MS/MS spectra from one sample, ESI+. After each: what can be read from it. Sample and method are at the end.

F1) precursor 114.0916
[114.0917,100] = C6H12NO+ (precursor)
[103.9804,2]
[97.0649,2] = C6H9O+
[96.0808,11] = C6H10N+
[86.0718,2]
[86.0600,3] = C4H8NO+
[79.0545,2] = C6H7+
[74.0967,36]
[74.0604,4] = C3H8NO+
[73.0763,20]
[72.0811,35] = C4H10N+
[72.0446,3] = C3H6NO+
[70.0655,3] = C4H8N+
[69.0702,1]
[67.0294,2]
[67.0236,1]
[59.0609,15]
[58.0656,2] = C3H8N+
[56.0500,4] = C3H6N+
[55.0548,7] = C4H7+
-> Ion formula C6H12NO+; adduct and structure open. Observed at 6.5 min.

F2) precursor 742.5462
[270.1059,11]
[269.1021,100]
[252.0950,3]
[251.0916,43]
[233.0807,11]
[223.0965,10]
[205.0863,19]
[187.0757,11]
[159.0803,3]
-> Unknown. Observed at 6.6 min.

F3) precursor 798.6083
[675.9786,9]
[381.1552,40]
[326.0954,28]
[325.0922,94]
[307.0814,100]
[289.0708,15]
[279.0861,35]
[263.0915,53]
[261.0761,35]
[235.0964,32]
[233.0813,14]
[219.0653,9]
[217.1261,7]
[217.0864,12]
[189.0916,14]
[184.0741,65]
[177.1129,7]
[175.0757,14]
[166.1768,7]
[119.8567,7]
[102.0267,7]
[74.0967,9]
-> Unknown. Observed at 6.6 min.

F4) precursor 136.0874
[136.0874,100] = C7H10N3+ (precursor)
[134.0510,4]
[119.0607,20] = C7H7N2+
[109.0763,41] = C6H9N2+
[98.0106,5]
[96.0808,5] = C6H10N+
[96.0557,18] = C4H6N3+
[96.0445,7]
[95.0605,18] = C5H7N2+
-> Ion formula C7H10N3+; adduct and structure open. Observed at 6.6 min.

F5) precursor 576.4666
[531.4092,4]
[345.2098,9]
[123.0114,4] = C3H7O3S+
[111.1172,10] = C8H15+
[105.0007,100] = C3H5O2S+
[97.1013,9] = C7H13+
[85.1013,14] = C6H13+
[83.0856,4] = C6H11+
[73.0287,23] = C3H5O2+
[71.0858,20] = C5H11+
[69.0702,3]
[57.0704,25] = C4H9+
-> C32H66NO5S+; most likely C32H62O5S as [M+NH4]+. No structure assigned. Observed at 6.5 min.
Possible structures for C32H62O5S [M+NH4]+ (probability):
  CCCCCCCCCCCCCCOC(=O)CCS(=O)CCC(=O)OCCCCCCCCCCCC (in silico), p=0.20
  none of these, p=0.80

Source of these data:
Organism or sample type: Mus musculus
MS platform: Q Exactive
Time: 10 weeks
Material: blood plasma
Title: 2018 Mouse intermittent hypoxia (IH) - Blood plasma
